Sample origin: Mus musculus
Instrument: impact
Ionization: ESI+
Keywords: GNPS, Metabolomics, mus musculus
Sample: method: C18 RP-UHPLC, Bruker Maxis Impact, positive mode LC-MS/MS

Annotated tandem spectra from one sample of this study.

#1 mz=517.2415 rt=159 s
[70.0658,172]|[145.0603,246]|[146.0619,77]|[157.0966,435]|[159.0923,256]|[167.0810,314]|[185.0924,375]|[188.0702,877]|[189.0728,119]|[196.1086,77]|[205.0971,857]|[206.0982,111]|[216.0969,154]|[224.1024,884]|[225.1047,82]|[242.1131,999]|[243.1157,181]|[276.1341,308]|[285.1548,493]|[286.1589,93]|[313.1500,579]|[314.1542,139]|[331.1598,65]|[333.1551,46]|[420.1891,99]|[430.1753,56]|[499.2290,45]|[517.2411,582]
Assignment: Ion C24H33N6O7+, likely [M+H]+ of C24H32N6O7; structure open. Class: Polypeptides.
Assigned peaks: 70.0658 C4H8N+; 145.0603 C5H9N2O3+; 157.0966 C7H13N2O2+; 159.0923 C10H11N2+; 167.0810 C8H11N2O2+; 185.0924 C8H13N2O3+; 188.0702 C11H10NO2+; 196.1086 C9H14N3O2+; 205.0971 C11H13N2O2+; 224.1024 C10H14N3O3+; 242.1131 C10H16N3O4+; 276.1341 C14H18N3O3+; 285.1548 C12H21N4O4+; 313.1500 C13H21N4O5+; 331.1598 C13H23N4O6+; 420.1891 C19H26N5O6+ (loss of C5H7NO); 499.2290 C24H31N6O6+ (loss of H2O); 517.2411 C24H33N6O7+ precursor
Chance of each structure for C24H32N6O7 [M+H]+: CC(NC(=O)CNC(=O)C(CO)NC(=O)C1CCCN1)C(=O)NC(Cc1c[nH]c2ccccc12)C(=O)O (in silico), p=23%; other, p=77%

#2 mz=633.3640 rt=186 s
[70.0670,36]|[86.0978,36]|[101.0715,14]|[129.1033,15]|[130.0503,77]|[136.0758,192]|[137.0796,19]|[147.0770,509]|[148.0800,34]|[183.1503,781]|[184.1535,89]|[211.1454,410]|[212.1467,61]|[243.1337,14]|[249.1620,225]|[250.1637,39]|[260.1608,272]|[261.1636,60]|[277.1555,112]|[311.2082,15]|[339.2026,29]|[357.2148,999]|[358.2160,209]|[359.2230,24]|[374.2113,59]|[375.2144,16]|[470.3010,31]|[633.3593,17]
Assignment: Ion C31H49N6O8+, likely [M+H]+ of C31H48N6O8; structure open. Class: Polypeptides.
Assigned peaks: 130.0503 C5H8NO3+; 136.0758 C8H10NO+; 147.0770 C5H11N2O3+; 183.1503 C10H19N2O+; 211.1454 C11H19N2O2+; 249.1620 C14H21N2O2+; 260.1608 C11H22N3O4+; 277.1555 C15H21N2O3+; 357.2148 C16H29N4O5+; 633.3593 C31H49N6O8+ precursor

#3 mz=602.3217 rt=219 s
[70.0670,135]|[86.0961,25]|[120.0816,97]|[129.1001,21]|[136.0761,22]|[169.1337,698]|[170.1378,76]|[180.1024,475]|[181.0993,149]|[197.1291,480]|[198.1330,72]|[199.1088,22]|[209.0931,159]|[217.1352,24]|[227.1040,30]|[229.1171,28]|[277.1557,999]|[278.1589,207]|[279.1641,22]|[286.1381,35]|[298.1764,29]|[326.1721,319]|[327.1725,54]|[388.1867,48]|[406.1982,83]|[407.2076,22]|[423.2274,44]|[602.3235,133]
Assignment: Ion C30H44N5O8+, likely [M+H]+ of C30H43N5O8; structure open.
Assigned peaks: 120.0816 C8H10N+; 169.1337 C9H17N2O+; 180.1024 C10H14NO2+; 197.1291 C10H17N2O2+; 209.0931 C10H13N2O3+; 277.1557 C15H21N2O3+; 326.1721 C15H24N3O5+; 388.1867 C20H26N3O5+; 406.1982 C20H28N3O6+; 602.3235 C30H44N5O8+ precursor
Chance of each structure for C30H43N5O8 [M+H]+: COC(=O)C(Cc1ccccc1)NC(=O)C1CCCN1C(=O)C(CCC(=O)O)NC(=O)C(NC(=O)C1CCCN1)C(C)C (in silico), p=22%; other, p=78%

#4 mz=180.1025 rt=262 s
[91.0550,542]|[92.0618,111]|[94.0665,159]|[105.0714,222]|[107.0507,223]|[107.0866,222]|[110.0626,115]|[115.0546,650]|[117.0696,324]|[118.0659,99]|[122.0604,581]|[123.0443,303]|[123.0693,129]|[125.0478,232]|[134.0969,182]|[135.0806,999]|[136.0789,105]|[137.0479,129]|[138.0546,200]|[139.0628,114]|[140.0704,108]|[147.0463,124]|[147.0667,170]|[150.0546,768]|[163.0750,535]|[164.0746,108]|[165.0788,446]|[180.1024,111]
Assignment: The ion is C10H14NO2+.
Assigned peaks: 91.0550 C7H7+ (loss of C3H7NO2); 94.0665 C6H8N+ (loss of C4H6O2); 105.0714 C8H9+ (loss of C2H5NO2); 107.0507 C7H7O+ (loss of C3H7NO); 107.0866 C8H11+ (loss of C2H3NO2); 115.0546 C9H7+ (loss of CH7NO2); 117.0696 C9H9+ (loss of CH5NO2); 118.0659 C8H8N+ (loss of C2H6O2); 122.0604 C7H8NO+ (loss of C3H6O); 123.0443 C7H7O2+ (loss of C3H7N); 134.0969 C9H12N+ (loss of CH2O2); 135.0806 C9H11O+ (loss of CH3NO); 138.0546 C7H8NO2+ (loss of C3H6); 140.0704 C7H10NO2+ (loss of C3H4); 150.0546 C8H8NO2+ (loss of C2H6); 163.0750 C10H11O2+ (loss of NH3); 180.1024 C10H14NO2+ precursor

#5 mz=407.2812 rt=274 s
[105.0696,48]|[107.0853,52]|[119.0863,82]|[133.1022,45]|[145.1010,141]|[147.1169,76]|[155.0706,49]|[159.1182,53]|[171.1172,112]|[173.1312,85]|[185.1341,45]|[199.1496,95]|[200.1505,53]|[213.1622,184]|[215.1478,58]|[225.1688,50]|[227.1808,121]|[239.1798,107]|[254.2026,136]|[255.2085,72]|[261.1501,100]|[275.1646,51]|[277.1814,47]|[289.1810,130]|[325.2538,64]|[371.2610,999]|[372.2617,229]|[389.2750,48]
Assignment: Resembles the [M+H-H2O]+ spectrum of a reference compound (CC(CC(=O)O)C1CCC2C3C(O)CC4CC(O)CCC4(C)C3CC(O)C12C, m/z 377.2686); the precursor differs by +CH2O. That gives C24H39O5+. The scaffold is a hypothesis.
Assigned peaks: 105.0696 C8H9+; 107.0853 C8H11+; 119.0863 C9H11+; 133.1022 C10H13+; 145.1010 C11H13+; 147.1169 C11H15+; 159.1182 C12H15+; 171.1172 C13H15+; 185.1341 C14H17+; 199.1496 C15H19+; 227.1808 C17H23+; 261.1501 C16H21O3+; 275.1646 C17H23O3+; 277.1814 C17H25O3+; 289.1810 C18H25O3+; 371.2610 C24H35O3+ (loss of 2 H2O)
